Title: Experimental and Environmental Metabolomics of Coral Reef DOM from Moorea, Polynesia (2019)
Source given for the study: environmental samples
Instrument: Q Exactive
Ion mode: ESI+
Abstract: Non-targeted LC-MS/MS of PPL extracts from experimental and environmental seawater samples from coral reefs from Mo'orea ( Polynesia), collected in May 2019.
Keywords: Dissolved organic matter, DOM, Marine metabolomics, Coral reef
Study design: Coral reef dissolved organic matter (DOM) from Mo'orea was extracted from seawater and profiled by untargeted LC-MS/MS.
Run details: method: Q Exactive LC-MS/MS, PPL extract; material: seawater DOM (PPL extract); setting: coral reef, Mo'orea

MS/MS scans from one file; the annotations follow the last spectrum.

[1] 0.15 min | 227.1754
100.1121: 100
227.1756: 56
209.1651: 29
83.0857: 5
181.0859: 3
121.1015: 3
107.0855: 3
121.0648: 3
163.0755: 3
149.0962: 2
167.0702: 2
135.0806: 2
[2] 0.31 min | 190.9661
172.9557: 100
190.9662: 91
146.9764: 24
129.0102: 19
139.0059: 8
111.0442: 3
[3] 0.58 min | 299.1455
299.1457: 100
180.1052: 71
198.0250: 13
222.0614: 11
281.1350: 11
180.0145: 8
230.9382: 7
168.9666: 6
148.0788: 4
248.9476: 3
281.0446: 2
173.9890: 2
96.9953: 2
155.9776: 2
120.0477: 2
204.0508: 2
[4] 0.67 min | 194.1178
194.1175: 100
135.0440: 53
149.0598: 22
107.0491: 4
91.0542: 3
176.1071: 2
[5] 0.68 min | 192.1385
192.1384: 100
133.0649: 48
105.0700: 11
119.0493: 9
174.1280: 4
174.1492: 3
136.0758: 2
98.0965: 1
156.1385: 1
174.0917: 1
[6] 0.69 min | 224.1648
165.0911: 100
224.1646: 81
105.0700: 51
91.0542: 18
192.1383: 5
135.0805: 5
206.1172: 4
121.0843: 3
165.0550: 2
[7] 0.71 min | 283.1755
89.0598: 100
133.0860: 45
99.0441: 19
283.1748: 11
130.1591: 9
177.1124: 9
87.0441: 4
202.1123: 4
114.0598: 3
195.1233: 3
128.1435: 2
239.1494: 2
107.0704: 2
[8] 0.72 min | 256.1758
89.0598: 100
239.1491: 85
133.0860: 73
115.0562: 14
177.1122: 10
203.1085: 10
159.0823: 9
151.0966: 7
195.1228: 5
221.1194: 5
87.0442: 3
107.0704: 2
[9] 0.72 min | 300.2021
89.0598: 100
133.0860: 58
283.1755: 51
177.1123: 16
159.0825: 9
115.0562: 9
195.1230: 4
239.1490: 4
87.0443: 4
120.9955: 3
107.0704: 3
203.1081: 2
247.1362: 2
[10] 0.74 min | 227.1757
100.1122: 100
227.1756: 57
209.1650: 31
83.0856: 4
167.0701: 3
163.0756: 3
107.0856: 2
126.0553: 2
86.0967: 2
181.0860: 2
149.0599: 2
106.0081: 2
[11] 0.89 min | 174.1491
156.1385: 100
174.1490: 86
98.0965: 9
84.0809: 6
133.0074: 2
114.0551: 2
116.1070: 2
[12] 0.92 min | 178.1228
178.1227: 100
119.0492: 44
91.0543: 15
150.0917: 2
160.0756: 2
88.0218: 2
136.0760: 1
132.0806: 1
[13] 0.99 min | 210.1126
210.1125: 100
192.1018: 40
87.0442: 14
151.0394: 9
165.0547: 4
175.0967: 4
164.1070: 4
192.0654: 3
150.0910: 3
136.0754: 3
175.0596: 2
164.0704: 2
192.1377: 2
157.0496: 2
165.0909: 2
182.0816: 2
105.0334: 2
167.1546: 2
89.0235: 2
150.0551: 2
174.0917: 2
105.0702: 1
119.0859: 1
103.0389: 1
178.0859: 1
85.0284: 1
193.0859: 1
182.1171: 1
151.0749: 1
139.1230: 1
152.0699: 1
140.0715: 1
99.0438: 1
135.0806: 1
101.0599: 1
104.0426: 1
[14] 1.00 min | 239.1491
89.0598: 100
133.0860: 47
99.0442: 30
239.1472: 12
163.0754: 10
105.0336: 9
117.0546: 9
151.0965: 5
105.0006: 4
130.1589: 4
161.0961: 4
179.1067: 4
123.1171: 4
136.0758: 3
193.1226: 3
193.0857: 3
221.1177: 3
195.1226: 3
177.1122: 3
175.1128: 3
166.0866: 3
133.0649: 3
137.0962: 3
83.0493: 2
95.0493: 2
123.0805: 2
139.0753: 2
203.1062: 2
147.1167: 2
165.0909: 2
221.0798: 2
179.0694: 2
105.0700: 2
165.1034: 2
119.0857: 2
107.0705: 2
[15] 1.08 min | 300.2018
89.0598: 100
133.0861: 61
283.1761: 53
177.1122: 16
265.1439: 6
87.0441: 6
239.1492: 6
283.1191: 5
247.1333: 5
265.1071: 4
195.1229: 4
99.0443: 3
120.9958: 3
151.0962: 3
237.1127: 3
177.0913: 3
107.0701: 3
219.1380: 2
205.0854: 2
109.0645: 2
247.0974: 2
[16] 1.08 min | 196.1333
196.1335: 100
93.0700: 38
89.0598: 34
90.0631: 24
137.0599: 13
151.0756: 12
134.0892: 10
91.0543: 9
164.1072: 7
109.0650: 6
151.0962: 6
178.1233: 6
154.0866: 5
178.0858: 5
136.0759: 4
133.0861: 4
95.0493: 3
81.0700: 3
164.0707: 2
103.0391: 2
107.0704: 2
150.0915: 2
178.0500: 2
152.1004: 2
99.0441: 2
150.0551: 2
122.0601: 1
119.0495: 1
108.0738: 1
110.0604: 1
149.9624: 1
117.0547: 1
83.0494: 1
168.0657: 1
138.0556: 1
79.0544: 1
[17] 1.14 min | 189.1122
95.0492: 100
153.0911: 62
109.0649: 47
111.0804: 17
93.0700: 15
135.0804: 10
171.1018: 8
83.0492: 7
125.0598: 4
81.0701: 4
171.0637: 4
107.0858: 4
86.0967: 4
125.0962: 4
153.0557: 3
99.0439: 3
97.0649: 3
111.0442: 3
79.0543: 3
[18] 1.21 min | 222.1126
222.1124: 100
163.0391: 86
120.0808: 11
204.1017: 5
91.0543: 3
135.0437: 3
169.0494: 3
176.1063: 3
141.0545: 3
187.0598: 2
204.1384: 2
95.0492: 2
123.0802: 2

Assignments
1 (227.1754): The ion is C12H23N2O2+.
Peak formulas, by exact mass: 83.0857 C6H11+; 100.1121 C6H14N+; 209.1651 C12H21N2O+ (H2O lost); 227.1756 precursor
2 (190.9661): Likely formula C7H4Cl2O2 ([M+H]+, ion C7H5Cl2O2+).
Ranked candidates for C7H4Cl2O2 [M+H]+: 2,4-Dichlorobenzoic acid, O=C(O)c1ccc(Cl)cc1Cl (0.30); 2,6-dichlorobenzoic acid, O=C(O)c1c(Cl)cccc1Cl (0.10); 2,5-dichlorobenzoic acid, O=C(O)c1cc(Cl)ccc1Cl (0.09); 3,4-dichlorobenzoic acid, O=C(O)c1ccc(Cl)c(Cl)c1 (0.05); 2,3-dichlorobenzoic acid, O=C(O)c1cccc(Cl)c1Cl (0.05); other (0.41)
Peak formulas, by exact mass: 146.9764 C6H5Cl2+ (CO2 lost); 172.9557 C7H3Cl2O+ (H2O lost); 190.9662 precursor
3 (299.1455): Not annotated.
4 (194.1178): The ion is C11H16NO2+.
Peak formulas, by exact mass: 91.0542 C7H7+; 107.0491 C7H7O+ (C4H9NO lost); 135.0440 C8H7O2+ (C3H9N lost); 149.0598 C9H9O2+ (C2H7N lost); 194.1175 precursor
5 (192.1385): The ion is C12H18NO+.
Ranked candidates for C12H18NO [M]+: trimethyl-[2-(4-methylphenyl)-2-oxoethyl]azanium, Cc1ccc(C(=O)C[N+](C)(C)C)cc1 (0.25); other (0.75)
Peak formulas, by exact mass: 105.0700 C8H9+ (C4H9NO lost); 119.0493 C8H7O+ (C4H11N lost); 133.0649 C9H9O+ (C3H9N lost); 136.0758 C8H10NO+ (C4H8 lost); 174.1280 C12H16N+ (H2O lost); 192.1384 precursor
6 (224.1648): The ion is C13H22NO2+.
Peak formulas, by exact mass: 91.0542 C7H7+; 105.0700 C8H9+; 135.0805 C9H11O+ (C4H11NO lost); 165.0911 C10H13O2+ (C3H9N lost); 192.1383 C12H18NO+ (CH4O lost); 224.1646 precursor
7 (283.1755): Neutral formula C12H26O7 ([M+H]+); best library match Hexaethylene glycol, SMILES OCCOCCOCCOCCOCCOCCO. Co-elutes with 9, which gives this ion as a fragment: possibly formed in the source.
Peak formulas, by exact mass: 87.0441 C4H7O2+; 89.0598 C4H9O2+ (piece *CCOCCO); 133.0860 C6H13O3+ (piece *CCOCCOCCO); 177.1124 C8H17O4+ (piece *CCOCCOCCOCCO); 195.1233 C8H19O5+ (piece *OCCOCCOCCOCCO); 239.1494 C10H23O6+ (C2H4O lost); 283.1748 precursor
8 (256.1758): C10H22O6, seen as [M+NH4]+; assigned to pentaethylene glycol, OCCOCCOCCOCCOCCO. Class: Organooxygen compounds.
Ranked candidates for C10H22O6 [M+NH4]+: pentaethylene glycol, OCCOCCOCCOCCOCCO (0.91); other (0.09)
Peak formulas, by exact mass: 89.0598 C4H9O2+ (piece *CCOCCO); 133.0860 C6H13O3+ (piece *CCOCCOCCO); 151.0966 C6H15O4+ (piece *OCCOCCOCCO); 177.1122 C8H17O4+ (piece *CCOCCOCCOCCO); 195.1228 C8H19O5+ (piece *OCCOCCOCCOCCO); 239.1491 C10H23O6+ (NH3 lost)
9 (300.2021): C12H26O7, seen as [M+NH4]+; assigned to Hexaethylene glycol, OCCOCCOCCOCCOCCOCCO.
Ranked candidates for C12H26O7 [M+NH4]+: Hexaethylene glycol, OCCOCCOCCOCCOCCOCCO (0.94); other (0.06)
Peak formulas, by exact mass: 89.0598 C4H9O2+ (piece *CCOCCO); 133.0860 C6H13O3+ (piece *CCOCCOCCO); 195.1230 C8H19O5+ (piece *OCCOCCOCCOCCO); 283.1755 C12H27O7+ (NH3 lost)
10 (227.1757): The ion is C12H23N2O2+.
Peak formulas, by exact mass: 83.0856 C6H11+; 100.1122 C6H14N+; 209.1650 C12H21N2O+ (H2O lost); 227.1756 precursor
11 (174.1491): Likely formula C9H19NO2 ([M+H]+, ion C9H20NO2+).
Peak formulas, by exact mass: 84.0809 C5H10N+ (C4H10O2 lost); 98.0965 C6H12N+ (C3H8O2 lost); 156.1385 C9H18NO+ (H2O lost); 174.1490 precursor
12 (178.1228): The ion is C11H16NO+.
Ranked candidates for C11H16NO [M]+: trimethyl(phenacyl)azanium, C[N+](C)(C)CC(=O)c1ccccc1 (0.51); other (0.49)
Peak formulas, by exact mass: 91.0543 C7H7+ (C4H9NO lost); 119.0492 C8H7O+ (C3H9N lost); 150.0917 C9H12NO+ (C2H4 lost); 178.1227 precursor
13 (210.1126): Likely formula C11H15NO3 ([M+H]+, ion C11H16NO3+).
Peak formulas, by exact mass: 87.0442 C4H7O2+; 89.0235 C3H5O3+; 105.0334 C7H5O+; 136.0754 C8H10NO+ (C3H6O2 lost); 150.0551 C8H8NO2+ (C3H8O lost); 150.0910 C9H12NO+ (C2H4O2 lost); 151.0394 C8H7O3+ (C3H9N lost); 164.0704 C9H10NO2+ (C2H6O lost); 164.1070 C10H14NO+ (CH2O2 lost); 165.0547 C9H9O3+ (C2H7N lost); 165.0909 C10H13O2+ (CH3NO lost); 174.0917 C11H12NO+ (2 H2O lost); 182.0816 C9H12NO3+ (C2H4 lost); 192.1018 C11H14NO2+ (H2O lost); 210.1125 precursor
14 (239.1491): Likely formula C10H22O6 ([M+H]+, ion C10H23O6+).
Ranked candidates for C10H22O6 [M+H]+: pentaethylene glycol, OCCOCCOCCOCCOCCO (0.40); other (0.60)
Peak formulas, by exact mass: 89.0598 C4H9O2+; 99.0442 C5H7O2+; 105.0336 C7H5O+; 117.0546 C5H9O3+; 133.0860 C6H13O3+; 151.0965 C6H15O4+ (C4H8O2 lost); 239.1472 precursor
15 (300.2018): C12H26O7, seen as [M+NH4]+; assigned to Hexaethylene glycol, OCCOCCOCCOCCOCCOCCO.
Ranked candidates for C12H26O7 [M+NH4]+: Hexaethylene glycol, OCCOCCOCCOCCOCCOCCO (0.93); other (0.07)
Peak formulas, by exact mass: 87.0441 C4H7O2+; 89.0598 C4H9O2+ (piece *CCOCCO); 133.0861 C6H13O3+ (piece *CCOCCOCCO); 195.1229 C8H19O5+ (piece *OCCOCCOCCOCCO); 239.1492 C10H23O6+ (piece *OCCOCCOCCOCCOCCO); 283.1761 C12H27O7+ (NH3 lost)
16 (196.1333): The ion is C11H18NO2+.
Peak formulas, by exact mass: 81.0700 C6H9+; 91.0543 C7H7+; 93.0700 C7H9+; 95.0493 C6H7O+; 99.0441 C5H7O2+ (C6H11N lost); 109.0650 C7H9O+ (C4H9NO lost); 136.0759 C8H10NO+ (C3H8O lost); 137.0599 C8H9O2+ (C3H9N lost); 150.0915 C9H12NO+ (C2H6O lost); 151.0756 C9H11O2+ (C2H7N lost); 154.0866 C8H12NO2+ (C3H6 lost); 164.1072 C10H14NO+ (CH4O lost); 178.1233 C11H16NO+ (H2O lost); 196.1335 precursor
17 (189.1122): The ion is C9H17O4+.
Peak formulas, by exact mass: 81.0701 C6H9+; 83.0492 C5H7O+; 93.0700 C7H9+ (C2H8O4 lost); 95.0492 C6H7O+ (C3H10O3 lost); 109.0649 C7H9O+ (C2H8O3 lost); 111.0804 C7H11O+ (C2H6O3 lost); 125.0598 C7H9O2+ (C2H8O2 lost); 135.0804 C9H11O+ (3 H2O lost); 153.0911 C9H13O2+ (2 H2O lost); 171.1018 C9H15O3+ (H2O lost)
18 (222.1126): Likely formula C12H15NO3 ([M+H]+, ion C12H16NO3+).
Peak formulas, by exact mass: 120.0808 C8H10N+; 163.0391 C9H7O3+ (C3H9N lost); 204.1017 C12H14NO2+ (H2O lost); 222.1124 precursor
